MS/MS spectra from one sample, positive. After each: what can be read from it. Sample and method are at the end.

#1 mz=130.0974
60.056, 4;
70.065, 100 C4H8N+;
71.049, 6 C4H7O+;
71.069, 2;
72.081, 3;
84.044, 2;
112.087, 21 C5H10N3+;
114.091, 7;
130.097, 11 precursor
-> Composition C5H12N3O+; not identified further. (p = 1.00). tR 17 s.

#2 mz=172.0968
71.049, 8 C4H7O+;
86.993, 12;
96.081, 8 C6H10N+;
105.003, 41;
123.014, 10;
126.091, 78 C7H12NO+;
127.039, 14 C6H7O3+;
128.951, 8;
149.940, 8;
172.097, 100 precursor
-> Composition C8H14NO3+; not identified further. May be an in-source fragment. (p = 0.97). tR 22 s.

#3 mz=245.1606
70.065, 11 C4H8N+;
71.061, 5 C3H7N2+;
113.035, 17 C4H5N2O2+;
115.087, 12 C5H11N2O+;
116.071, 11 C5H10NO2+;
157.097, 7 C7H13N2O2+;
158.081, 28 C7H12NO3+;
203.150, 10 C8H19N4O2+;
217.056, 6;
245.161, 100 precursor
-> C10H21N4O3+; most likely C10H20N4O3 as [M+H]+. No structure assigned. (p = 0.94). tR 23 s.
Possible structures for C10H20N4O3 [M+H]+ (probability): CC(=O)NC(CCCNC(=N)N(C)C)C(=O)O (in silico) 10%; CN=C(NC)NCCCC(NC(C)=O)C(=O)O (in silico) 4%; something else 86%

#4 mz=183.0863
69.034, 100 C4H5O+;
83.049, 23 C5H7O+;
85.028, 22 C4H5O2+;
99.044, 16 C5H7O2+;
111.044, 18 C6H7O2+;
113.964, 57;
129.055, 13 C6H9O3+;
131.034, 37 C5H7O4+;
131.974, 24;
156.029, 29
-> C6H15O6+; most likely C6H14O6 as [M+H]+. No structure assigned. (p = 0.96). tR 26 s.
Possible structures for C6H14O6 [M+H]+ (probability): Mannitol, OCC(O)C(O)C(O)C(O)CO 39%; something else 61%

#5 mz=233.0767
85.029, 29 C4H5O2+;
113.023, 10 C5H5O3+;
131.034, 17 C5H7O4+;
140.034, 4;
156.029, 23 C6H6NO4+;
173.081, 3;
175.045, 6;
184.024, 100 C7H6NO5+;
185.028, 5;
210.952, 3
-> C8H13N2O6+; most likely C8H9NO6 as [M+NH4]+. No structure assigned. (p = 0.94). tR 28 s.

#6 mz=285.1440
70.065, 2;
89.060, 2;
99.044, 6;
173.045, 3;
197.092, 31 C9H13N2O3+;
205.047, 5;
226.131, 14 C11H18N2O3+•;
241.082, 18 C10H13N2O5+;
270.121, 14 C12H18N2O5+•;
285.144, 100 precursor
-> [M+H]+ of C13H20N2O5. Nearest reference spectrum Palythene, CC=CNC1=C(OC)C(=NCC(=O)O)CC(O)(CO)C1; the fit is partial, so an isomer is as likely. Ambiguous: CCC=NC1=C(OC)C(=NCC(=O)O)CC(O)(CO)C1 fits too. Belongs to Carboxylic acids and derivatives. tR 28 s.

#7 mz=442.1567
111.044, 12 C6H7O2+;
177.064, 3;
178.072, 23 C7H8N5O+;
192.088, 4;
194.068, 3;
202.073, 3;
220.083, 100 C9H10N5O2+;
221.086, 5;
238.093, 67;
239.097, 3
-> C17H24N5O9+; most likely C17H23N5O9 as [M+H]+. No structure assigned. Likely class: Pteridines and derivatives. (p = 0.90). tR 29 s.

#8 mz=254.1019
99.044, 100 C5H7O2+;
147.080, 18 C10H11O+;
154.050, 14 C7H8NO3+;
174.091, 49 C11H12NO+;
192.102, 32 C11H14NO2+;
208.955, 34;
218.082, 17 C12H12NO3+;
222.076, 20 C11H12NO4+;
236.092, 26 C12H14NO4+;
254.102, 31 precursor
-> Composition C12H16NO5+; not identified further. (p = 0.99). tR 31 s.

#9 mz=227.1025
58.066, 24 C3H8N+;
70.065, 45 C4H8N+;
84.045, 61 C4H6NO+;
84.081, 17 C5H10N+;
116.071, 100 C5H10NO2+;
124.076, 75 C7H10NO+;
142.050, 25 C6H8NO3+;
181.097, 15 C9H13N2O2+;
182.082, 13 C9H12NO3+;
227.103, 34 precursor
-> Composition C10H15N2O4+; not identified further. Likely class: Carboxylic acids and derivatives. (p = 0.99). tR 32 s.

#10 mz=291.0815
113.023, 17 C5H5O3+;
131.034, 23 C5H7O4+;
152.034, 26 C7H6NO3+;
196.024, 100 C8H6NO5+;
200.019, 19 C7H6NO6+;
214.035, 71 C8H8NO6+;
227.103, 20;
232.045, 57 C8H10NO7+;
242.030, 97 C9H8NO7+;
260.040, 62 C9H10NO8+
-> Composition C10H15N2O8+; not identified further. (p = 0.98). tR 32 s.

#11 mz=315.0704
69.034, 24 C4H5O+;
99.044, 26 C5H7O2+;
127.039, 100 C6H7O3+;
177.055, 43 C10H9O3+;
223.060, 79 C11H11O5+;
239.055, 62 C11H11O6+;
251.055, 34 C12H11O6+;
269.065, 28 C12H13O7+;
279.049, 35 C13H11O7+;
297.060, 24 C13H13O8+
-> Tentative composition C13H15O9+. (p = 0.83). tR 33 s.

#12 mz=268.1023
85.028, 30 C4H5O2+;
99.008, 29 C4H3O3+;
113.023, 100 C5H5O3+;
125.023, 25 C6H5O3+;
127.003, 39 C5H3O4+;
141.018, 30 C6H5O4+;
157.050, 30 C7H9O4+;
159.029, 31 C6H7O5+;
187.024, 73 C7H7O6+;
201.039, 65 C8H9O6+
-> C9H18NO8+; most likely C9H14O8 as [M+NH4]+. No structure assigned. (p = 0.98). tR 34 s.

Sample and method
Source given for the study: environmental samples
Instrument: Q Exactive
Preparation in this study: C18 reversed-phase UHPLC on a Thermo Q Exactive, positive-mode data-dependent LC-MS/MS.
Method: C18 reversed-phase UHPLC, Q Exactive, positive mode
Dataset: EMP 500 Metabolomics
